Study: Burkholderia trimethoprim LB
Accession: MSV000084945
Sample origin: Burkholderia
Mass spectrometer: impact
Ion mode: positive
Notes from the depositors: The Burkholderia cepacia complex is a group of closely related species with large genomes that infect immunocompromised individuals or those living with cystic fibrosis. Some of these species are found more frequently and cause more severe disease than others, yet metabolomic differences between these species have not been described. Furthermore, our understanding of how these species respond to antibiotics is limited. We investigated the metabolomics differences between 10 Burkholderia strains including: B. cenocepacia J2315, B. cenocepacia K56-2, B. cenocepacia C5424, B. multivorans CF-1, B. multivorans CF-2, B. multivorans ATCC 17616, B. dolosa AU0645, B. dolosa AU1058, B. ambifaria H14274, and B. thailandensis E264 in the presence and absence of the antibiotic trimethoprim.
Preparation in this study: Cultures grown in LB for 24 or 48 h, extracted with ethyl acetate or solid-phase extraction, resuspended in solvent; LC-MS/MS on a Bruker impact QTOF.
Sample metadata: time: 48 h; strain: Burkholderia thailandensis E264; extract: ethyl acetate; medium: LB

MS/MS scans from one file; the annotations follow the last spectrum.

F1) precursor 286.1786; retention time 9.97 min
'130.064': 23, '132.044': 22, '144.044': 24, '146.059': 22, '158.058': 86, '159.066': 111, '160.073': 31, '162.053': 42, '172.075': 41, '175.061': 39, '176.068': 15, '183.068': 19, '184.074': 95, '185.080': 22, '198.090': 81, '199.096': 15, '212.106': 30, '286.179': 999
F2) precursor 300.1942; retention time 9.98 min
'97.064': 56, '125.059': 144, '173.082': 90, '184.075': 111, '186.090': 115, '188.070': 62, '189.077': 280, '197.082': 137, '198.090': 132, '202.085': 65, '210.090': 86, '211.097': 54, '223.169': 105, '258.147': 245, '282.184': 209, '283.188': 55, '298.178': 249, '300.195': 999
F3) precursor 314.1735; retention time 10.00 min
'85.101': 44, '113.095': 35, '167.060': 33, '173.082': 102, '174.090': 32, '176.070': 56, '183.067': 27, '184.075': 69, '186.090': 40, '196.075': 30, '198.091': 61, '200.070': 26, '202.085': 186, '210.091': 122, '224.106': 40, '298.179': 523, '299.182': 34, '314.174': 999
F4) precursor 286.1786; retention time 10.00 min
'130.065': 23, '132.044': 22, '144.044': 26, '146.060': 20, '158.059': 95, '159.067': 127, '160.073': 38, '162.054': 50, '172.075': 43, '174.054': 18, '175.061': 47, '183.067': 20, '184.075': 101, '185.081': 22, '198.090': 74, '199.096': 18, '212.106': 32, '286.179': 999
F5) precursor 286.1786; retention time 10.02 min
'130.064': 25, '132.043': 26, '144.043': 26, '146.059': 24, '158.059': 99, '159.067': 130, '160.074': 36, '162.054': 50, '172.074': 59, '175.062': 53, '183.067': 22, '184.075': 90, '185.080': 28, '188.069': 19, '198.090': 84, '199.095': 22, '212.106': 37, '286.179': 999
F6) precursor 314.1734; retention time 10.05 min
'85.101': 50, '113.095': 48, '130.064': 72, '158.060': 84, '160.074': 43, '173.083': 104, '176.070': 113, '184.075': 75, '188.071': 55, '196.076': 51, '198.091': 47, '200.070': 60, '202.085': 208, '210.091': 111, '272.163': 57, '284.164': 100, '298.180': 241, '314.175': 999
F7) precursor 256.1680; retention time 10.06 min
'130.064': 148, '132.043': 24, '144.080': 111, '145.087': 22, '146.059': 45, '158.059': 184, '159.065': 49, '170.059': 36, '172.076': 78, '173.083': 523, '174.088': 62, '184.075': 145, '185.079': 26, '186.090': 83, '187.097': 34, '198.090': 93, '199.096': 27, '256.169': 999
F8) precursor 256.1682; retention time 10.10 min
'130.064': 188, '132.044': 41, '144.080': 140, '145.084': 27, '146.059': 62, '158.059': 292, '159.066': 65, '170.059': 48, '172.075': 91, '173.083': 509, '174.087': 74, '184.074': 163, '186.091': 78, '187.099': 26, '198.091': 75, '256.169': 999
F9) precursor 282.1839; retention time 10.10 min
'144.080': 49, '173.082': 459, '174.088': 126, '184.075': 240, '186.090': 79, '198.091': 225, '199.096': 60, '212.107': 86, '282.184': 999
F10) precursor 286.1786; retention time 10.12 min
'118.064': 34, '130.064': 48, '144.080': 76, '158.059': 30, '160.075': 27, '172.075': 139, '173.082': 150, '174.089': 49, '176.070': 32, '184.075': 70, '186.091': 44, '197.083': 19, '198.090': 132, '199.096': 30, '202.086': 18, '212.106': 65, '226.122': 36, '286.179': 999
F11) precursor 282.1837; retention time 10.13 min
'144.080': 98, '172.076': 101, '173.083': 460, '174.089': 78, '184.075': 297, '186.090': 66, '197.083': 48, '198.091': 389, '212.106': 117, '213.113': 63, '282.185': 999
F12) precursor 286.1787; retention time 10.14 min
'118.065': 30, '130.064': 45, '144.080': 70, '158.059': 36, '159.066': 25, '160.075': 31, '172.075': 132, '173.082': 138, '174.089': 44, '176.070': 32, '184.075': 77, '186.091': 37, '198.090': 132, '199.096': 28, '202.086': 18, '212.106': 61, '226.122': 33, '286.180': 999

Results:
F1 (286.1786): [M+H]+ of C18H23NO2; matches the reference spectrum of c1cccc2c1c(O)c(C)c(CC=CCCCCC)[n+]2[O-].
Peak assignments: 286.179 = precursor; 212.106 = C14H14NO+; 198.090 = C13H12NO+; 184.074 = C12H10NO+; 183.068 = C12H9NO+•; 175.061 = C10H9NO2+•; 172.075 = C11H10NO+; 162.053 = C9H8NO2+; 159.066 = C10H9NO+•; 158.058 = C10H8NO+; 146.059 = C9H8NO+; 144.044 = C9H6NO+; 132.044 = C8H6NO+; 130.064 = C9H8N+
F2 (300.1942): C19H26NO2+ fits the precursor and fragments; [M+H]+ of C19H25NO2. Structure not assigned.
Peak assignments: 300.195 = precursor; 282.184 = C19H24NO+; 258.147 = C16H20NO2+; 223.169 = C14H23O2+; 202.085 = C12H12NO2+; 198.090 = C13H12NO+; 197.082 = C13H11NO+•; 189.077 = C11H11NO2+•; 188.070 = C11H10NO2+; 186.090 = C12H12NO+; 184.075 = C12H10NO+; 173.082 = C11H11NO+•; 125.059 = C7H9O2+; 97.064 = C6H9O+
F3 (314.1735): Precursor ion composition C19H24NO3+; no structure assigned.
Peak assignments: 314.174 = precursor; 224.106 = C15H14NO+; 210.091 = C14H12NO+; 202.085 = C12H12NO2+; 200.070 = C12H10NO2+; 198.091 = C13H12NO+; 196.075 = C13H10NO+; 186.090 = C12H12NO+; 184.075 = C12H10NO+; 176.070 = C10H10NO2+; 174.090 = C11H12NO+; 173.082 = C11H11NO+•; 113.095 = C7H13O+; 85.101 = C6H13+
F4 (286.1786): C18H23NO2, [M+H]+, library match (level 2). SMILES CCCCCC=CCc1c(C)c(O)c2ccccc2[n+]1[O-].
Peak assignments: 286.179 = precursor; 212.106 = C14H14NO+; 198.090 = C13H12NO+; 184.075 = C12H10NO+; 183.067 = C12H9NO+•; 175.061 = C10H9NO2+•; 174.054 = C10H8NO2+ from *c1c(C)c(O)c2ccccc2[n+]1[O-]; 172.075 = C11H10NO+; 162.054 = C9H8NO2+; 159.067 = C10H9NO+•; 158.059 = C10H8NO+; 146.060 = C9H8NO+; 144.044 = C9H6NO+; 132.044 = C8H6NO+; 130.065 = C9H8N+
F5 (286.1786): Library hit: CCCCCC=CCc1c(C)c(O)c2ccccc2[n+]1[O-]; C18H23NO2; [M+H]+.
Peak assignments: 286.179 = precursor; 212.106 = C14H14NO+; 198.090 = C13H12NO+; 188.069 = C11H10NO2+ from *Cc1c(C)c(O)c2ccccc2[n+]1[O-]; 184.075 = C12H10NO+; 183.067 = C12H9NO+•; 175.062 = C10H9NO2+•; 172.074 = C11H10NO+; 162.054 = C9H8NO2+; 159.067 = C10H9NO+•; 158.059 = C10H8NO+; 146.059 = C9H8NO+; 144.043 = C9H6NO+; 132.043 = C8H6NO+; 130.064 = C9H8N+
F6 (314.1734): Formula only (level 4): ion C19H24NO3+; adduct uncertain.
Peak assignments: 314.175 = precursor; 284.164 = C18H22NO2+; 272.163 = C17H22NO2+; 210.091 = C14H12NO+; 202.085 = C12H12NO2+; 200.070 = C12H10NO2+; 198.091 = C13H12NO+; 184.075 = C12H10NO+; 176.070 = C10H10NO2+; 173.083 = C11H11NO+•; 160.074 = C10H10NO+; 158.060 = C10H8NO+; 130.064 = C9H8N+; 113.095 = C7H13O+; 85.101 = C6H13+
F7 (256.1680): Ion formula C17H22NO+; adduct and structure open. Class: Quinolines and derivatives. Possibly formed in the source.
Peak assignments: 256.169 = precursor; 198.090 = C13H12NO+; 186.090 = C12H12NO+; 184.075 = C12H10NO+; 173.083 = C11H11NO+•; 172.076 = C11H10NO+; 170.059 = C11H8NO+; 158.059 = C10H8NO+; 146.059 = C9H8NO+; 144.080 = C10H10N+; 132.043 = C8H6NO+; 130.064 = C9H8N+
F8 (256.1682): [M+H]+ of C17H21NO. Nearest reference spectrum 2-(2-Heptenyl)-3-methyl-4-quinolinol, CCCCC=CCc1[nH]c2ccccc2c(=O)c1C; the fit is partial, so an isomer is as likely. Belongs to Quinolines and derivatives.
Peak assignments: 256.169 = precursor; 198.091 = C13H12NO+; 186.091 = C12H12NO+; 184.074 = C12H10NO+; 173.083 = C11H11NO+•; 172.075 = C11H10NO+; 158.059 = C10H8NO+; 144.080 = C10H10N+; 130.064 = C9H8N+
F9 (282.1839): Formula only (level 4): C19H23NO, [M+H]+.
Peak assignments: 282.184 = precursor; 212.107 = C14H14NO+; 198.091 = C13H12NO+; 186.090 = C12H12NO+; 184.075 = C12H10NO+; 173.082 = C11H11NO+•; 144.080 = C10H10N+
F10 (286.1786): The ion is best explained as C18H24NO2+.
Peak assignments: 286.179 = precursor; 226.122 = C15H16NO+; 212.106 = C14H14NO+; 202.086 = C12H12NO2+; 198.090 = C13H12NO+; 197.083 = C13H11NO+•; 186.091 = C12H12NO+; 184.075 = C12H10NO+; 176.070 = C10H10NO2+; 173.082 = C11H11NO+•; 172.075 = C11H10NO+; 160.075 = C10H10NO+; 158.059 = C10H8NO+; 144.080 = C10H10N+; 130.064 = C9H8N+; 118.064 = C8H8N+
F11 (282.1837): No confident match or formula.
F12 (286.1787): C18H23NO2, [M+H]+: CCCCCC=CCc1c(C)c(O)c2ccccc2[n+]1[O-] or an isomer (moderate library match).
Peak assignments: 286.180 = precursor; 226.122 = C15H16NO+; 212.106 = C14H14NO+; 202.086 = C12H12NO2+; 198.090 = C13H12NO+; 186.091 = C12H12NO+; 184.075 = C12H10NO+; 176.070 = C10H10NO2+; 173.082 = C11H11NO+•; 172.075 = C11H10NO+; 160.075 = C10H10NO+; 159.066 = C10H9NO+•; 158.059 = C10H8NO+; 144.080 = C10H10N+; 130.064 = C9H8N+; 118.065 = C8H8N+
